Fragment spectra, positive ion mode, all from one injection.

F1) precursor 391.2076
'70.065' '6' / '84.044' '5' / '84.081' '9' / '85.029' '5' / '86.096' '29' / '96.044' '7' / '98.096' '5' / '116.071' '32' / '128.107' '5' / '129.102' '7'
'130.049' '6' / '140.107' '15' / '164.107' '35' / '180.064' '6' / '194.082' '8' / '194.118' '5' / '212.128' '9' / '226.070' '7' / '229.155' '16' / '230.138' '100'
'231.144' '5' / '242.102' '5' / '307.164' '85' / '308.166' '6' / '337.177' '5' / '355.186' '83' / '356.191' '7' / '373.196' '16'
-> Peaks explained: 355.186 C17H27N2O6+, 307.164 C16H23N2O4+, 230.138 C11H20NO4+, 164.107 C10H14NO+, 116.071 C5H10NO2+, 86.096 C5H12N+. Ion C17H31N2O8+, likely [M+H]+ of C17H30N2O8; structure open. Estimated probability 0.96. Observed at 0.8 min.
Ranked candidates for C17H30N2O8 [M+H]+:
CC(C)CC(NCC(=O)C(O)C(O)C(O)CO)C(=O)N1CCCC1C(=O)O (in silico): 0.15
something else: 0.85

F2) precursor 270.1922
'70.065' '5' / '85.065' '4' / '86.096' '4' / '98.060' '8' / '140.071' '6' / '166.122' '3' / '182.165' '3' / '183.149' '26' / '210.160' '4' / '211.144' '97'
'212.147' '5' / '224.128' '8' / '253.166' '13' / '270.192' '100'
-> Main product ions: 253.166 C12H21N4O2+, 211.144 C11H19N2O2+, 183.149 C10H19N2O+. Ion C12H24N5O2+, likely [M+H]+ of C12H23N5O2; structure open. Likely class: Carboxylic acids and derivatives. Estimated probability 0.96. Observed at 0.7 min.
Ranked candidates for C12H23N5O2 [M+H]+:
cyclo(L-Leu-Arg), CC(C)CC1NC(=O)C(CCCNC(=N)N)NC1=O: 0.44
CCC(C)C1NC(=O)C(CCCNC(=N)N)NC1=O (in silico): 0.07
something else: 0.49

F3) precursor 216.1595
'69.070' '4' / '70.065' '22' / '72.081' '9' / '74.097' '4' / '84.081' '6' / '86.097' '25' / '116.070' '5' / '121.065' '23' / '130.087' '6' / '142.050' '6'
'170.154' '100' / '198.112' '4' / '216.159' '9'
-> Fragments: 170.154 C10H20NO+, 121.065 C8H9O+, 86.097 C5H12N+, 70.065 C4H8N+. Ion C11H22NO3+, likely [M+H]+ of C11H21NO3; structure open. Estimated probability 0.98. Observed at 0.9 min.
Ranked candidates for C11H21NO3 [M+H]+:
CCC(C)C(NC(C)CC(C)=O)C(=O)O: 0.09
CC(=O)CC(C)NC(CC(C)C)C(=O)O: 0.03
something else: 0.88

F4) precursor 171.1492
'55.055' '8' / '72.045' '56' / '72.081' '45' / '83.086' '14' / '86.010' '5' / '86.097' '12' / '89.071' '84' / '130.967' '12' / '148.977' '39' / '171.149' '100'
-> Ion C9H19N2O+, likely [M+H]+ of C9H18N2O; structure open. Estimated probability 0.97. Observed at 1.2 min.

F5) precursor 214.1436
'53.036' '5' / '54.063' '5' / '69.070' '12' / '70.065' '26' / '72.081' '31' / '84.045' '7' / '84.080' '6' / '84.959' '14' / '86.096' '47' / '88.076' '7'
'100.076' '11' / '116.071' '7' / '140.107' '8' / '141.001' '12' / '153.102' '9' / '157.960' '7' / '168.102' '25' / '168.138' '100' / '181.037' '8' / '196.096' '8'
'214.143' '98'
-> The ion is C11H20NO3+. Estimated probability 1.00. Observed at 1.1 min.

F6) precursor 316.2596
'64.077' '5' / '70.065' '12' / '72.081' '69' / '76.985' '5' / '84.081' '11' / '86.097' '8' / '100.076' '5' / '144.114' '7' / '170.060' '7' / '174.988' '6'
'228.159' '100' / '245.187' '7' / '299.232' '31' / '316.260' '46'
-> Ion C16H34N3O3+, likely [M+H]+ of C16H33N3O3; structure open. Estimated probability 0.94. Observed at 0.9 min.
Ranked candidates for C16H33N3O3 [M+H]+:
NCCCCNCCCNC(=O)CCCCCCCC(=O)O (in silico): 0.14
NCCCNCCCCNC(=O)CCCCCCCC(=O)O (in silico): 0.06
something else: 0.80

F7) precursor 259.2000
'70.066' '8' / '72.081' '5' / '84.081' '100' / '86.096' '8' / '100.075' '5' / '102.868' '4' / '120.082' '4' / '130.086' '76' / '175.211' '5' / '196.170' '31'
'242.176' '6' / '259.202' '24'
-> Assigned ions: 196.170 C12H22NO+, 130.086 C6H12NO2+, 84.081 C5H10N+. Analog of Lys-C8:0 (CCCCCCCC(=O)NC(CCCCN)C(=O)O); mass difference -14.0157, -CH2. 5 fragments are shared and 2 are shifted. So [M+H]+ of C13H26N2O3. Most simply one CH2 fewer (demethylated form or lower homolog), position undetermined. The link is tentative. Observed at 0.8 min.

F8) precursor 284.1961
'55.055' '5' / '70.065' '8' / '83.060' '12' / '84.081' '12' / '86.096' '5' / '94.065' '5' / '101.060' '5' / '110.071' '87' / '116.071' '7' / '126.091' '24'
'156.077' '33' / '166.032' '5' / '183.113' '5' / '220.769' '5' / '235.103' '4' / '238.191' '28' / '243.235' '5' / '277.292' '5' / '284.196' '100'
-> Ion C14H26N3O3+, likely [M+H]+ of C14H25N3O3; structure open. Estimated probability 0.76. Observed at 0.8 min.

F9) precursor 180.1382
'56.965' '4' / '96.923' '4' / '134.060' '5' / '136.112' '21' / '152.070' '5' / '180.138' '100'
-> The ion is C11H18NO+. Estimated probability 0.96. Observed at 1.1 min.

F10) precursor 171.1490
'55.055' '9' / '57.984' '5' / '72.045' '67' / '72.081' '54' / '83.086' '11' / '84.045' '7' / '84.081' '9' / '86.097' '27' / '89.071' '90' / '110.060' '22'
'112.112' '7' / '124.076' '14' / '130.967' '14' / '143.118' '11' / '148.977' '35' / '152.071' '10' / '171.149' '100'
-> Fragment formulas: 89.071 C3H9N2O+, 72.045 C3H6NO+. Ion C9H19N2O+, likely [M+H]+ of C9H18N2O; structure open. Estimated probability 0.96. Observed at 0.7 min.

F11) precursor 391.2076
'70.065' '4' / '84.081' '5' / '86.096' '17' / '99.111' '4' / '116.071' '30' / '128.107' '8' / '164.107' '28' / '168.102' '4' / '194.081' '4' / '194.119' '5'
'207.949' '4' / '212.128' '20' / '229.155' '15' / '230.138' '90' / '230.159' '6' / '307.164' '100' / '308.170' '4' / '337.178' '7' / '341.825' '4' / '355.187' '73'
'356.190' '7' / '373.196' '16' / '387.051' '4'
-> Ion C17H31N2O8+, likely [M+H]+ of C17H30N2O8; structure open. Estimated probability 0.97. Observed at 1.3 min.
Ranked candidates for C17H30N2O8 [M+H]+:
CC(C)CC(NCC(=O)C(O)C(O)C(O)CO)C(=O)N1CCCC1C(=O)O (in silico): 0.15
something else: 0.85

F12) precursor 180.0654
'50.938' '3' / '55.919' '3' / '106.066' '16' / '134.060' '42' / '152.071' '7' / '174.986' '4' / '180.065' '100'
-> Ion C9H10NO3+, likely [M+H]+ of C9H9NO3; structure open. Estimated probability 0.98. Observed at 1.7 min.

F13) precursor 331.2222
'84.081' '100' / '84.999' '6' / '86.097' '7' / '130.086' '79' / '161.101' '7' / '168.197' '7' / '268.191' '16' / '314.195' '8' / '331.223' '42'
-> Assigned ions: 314.195 C16H28NO5+, 268.191 C15H26NO3+, 130.086 C6H12NO2+, 84.081 C5H10N+. Ion C16H31N2O5+, likely [M+H]+ of C16H30N2O5; structure open. Estimated probability 0.96. Observed at 1.3 min.
Ranked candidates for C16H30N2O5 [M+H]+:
NC(CCCCNC(=O)CCCCCCCCC(=O)O)C(=O)O (in silico): 0.12
NCCCCC(NC(=O)CCCCCCCCC(=O)O)C(=O)O (in silico): 0.07
something else: 0.81

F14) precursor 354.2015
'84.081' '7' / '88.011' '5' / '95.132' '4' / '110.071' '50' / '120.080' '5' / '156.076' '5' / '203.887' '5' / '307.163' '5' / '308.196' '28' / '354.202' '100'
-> Ion C17H28N3O5+, likely [M+H]+ of C17H27N3O5; structure open. Estimated probability 0.82. Observed at 1.3 min.
Ranked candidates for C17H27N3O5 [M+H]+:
O=C(O)CCCCCCCCCC(=O)NC(Cc1cnc[nH]1)C(=O)O (in silico): 0.18
something else: 0.82

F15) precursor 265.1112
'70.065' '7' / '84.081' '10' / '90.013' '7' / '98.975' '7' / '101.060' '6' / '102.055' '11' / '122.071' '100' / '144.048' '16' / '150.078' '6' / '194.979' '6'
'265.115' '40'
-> The ion is C12H17N4OS+. Likely class: Diazines. Estimated probability 1.00. Observed at 0.8 min.

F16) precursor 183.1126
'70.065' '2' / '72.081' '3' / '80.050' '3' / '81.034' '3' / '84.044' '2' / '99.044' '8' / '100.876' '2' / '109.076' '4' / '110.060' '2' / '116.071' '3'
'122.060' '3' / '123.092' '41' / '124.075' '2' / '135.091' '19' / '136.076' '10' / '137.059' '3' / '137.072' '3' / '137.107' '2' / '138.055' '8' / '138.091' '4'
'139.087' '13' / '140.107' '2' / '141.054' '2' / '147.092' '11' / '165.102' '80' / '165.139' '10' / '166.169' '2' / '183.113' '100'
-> The ion is C9H15N2O2+. Estimated probability 0.95. Observed at 0.8 min.

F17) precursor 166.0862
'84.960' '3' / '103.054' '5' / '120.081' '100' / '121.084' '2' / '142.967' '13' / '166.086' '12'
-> The ion is C9H12NO2+. Estimated probability 1.00. Observed at 1.0 min.

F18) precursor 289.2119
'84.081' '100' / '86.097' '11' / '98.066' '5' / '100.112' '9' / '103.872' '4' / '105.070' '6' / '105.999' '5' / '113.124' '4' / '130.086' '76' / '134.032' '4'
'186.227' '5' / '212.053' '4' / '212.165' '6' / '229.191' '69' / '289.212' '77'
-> Ion C14H29N2O4+, likely [M+H]+ of C14H28N2O4; structure open. Estimated probability 0.94. Observed at 1.0 min.

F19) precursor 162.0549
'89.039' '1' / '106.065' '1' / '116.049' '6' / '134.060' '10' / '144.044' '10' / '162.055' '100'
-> Peaks explained: 144.044 C9H6NO+, 134.060 C8H8NO+, 116.049 C8H6N+. Ion C9H8NO2+, likely [M+H]+ of C9H7NO2; structure open. Estimated probability 1.00. Observed at 1.7 min.

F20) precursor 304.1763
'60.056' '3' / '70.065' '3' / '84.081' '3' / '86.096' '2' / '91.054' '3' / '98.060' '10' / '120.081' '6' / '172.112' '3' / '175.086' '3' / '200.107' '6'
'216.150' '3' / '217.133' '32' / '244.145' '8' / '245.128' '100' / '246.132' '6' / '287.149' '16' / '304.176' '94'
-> The ion is C15H22N5O2+. Estimated probability 1.00. Observed at 0.7 min.

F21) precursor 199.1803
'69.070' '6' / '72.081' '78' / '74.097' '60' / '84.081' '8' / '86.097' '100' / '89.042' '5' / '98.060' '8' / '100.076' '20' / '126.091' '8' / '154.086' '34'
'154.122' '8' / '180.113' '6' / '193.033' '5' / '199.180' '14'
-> Fragments: 154.122 C9H16NO+, 126.091 C7H12NO+, 100.076 C5H10NO+, 86.097 C5H12N+, 74.097 C4H12N+, 72.081 C4H10N+. The ion is C11H23N2O+. Estimated probability 0.97. Observed at 0.9 min.

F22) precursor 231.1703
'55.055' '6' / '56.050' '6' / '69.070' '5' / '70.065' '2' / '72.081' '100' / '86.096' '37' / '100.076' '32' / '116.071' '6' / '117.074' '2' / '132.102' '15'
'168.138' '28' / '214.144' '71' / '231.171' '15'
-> Ion C11H23N2O3+, likely [M+H]+ of C11H22N2O3; structure open. Estimated probability 0.98. Observed at 1.2 min.
Ranked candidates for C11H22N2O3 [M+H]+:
Valylleucine, CC(C)CC(NC(=O)C(N)C(C)C)C(=O)O: 0.15
ValylIsoleucine, CCC(C)C(NC(=O)C(N)C(C)C)C(=O)O: 0.09
something else: 0.76

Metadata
Species: Mus musculus
MS platform: Q Exactive
This injection: extract: methanol-water (1:1); latitude and longitude as deposited: 42.06 N, 87.67 W; material: stool; sleep: sleep deprivation; strain: C57BL/6N; method: C18 reverse phase, positive mode, Q Exactive; treatment: MV; time: post stress
Title: ONR Primary - Stool
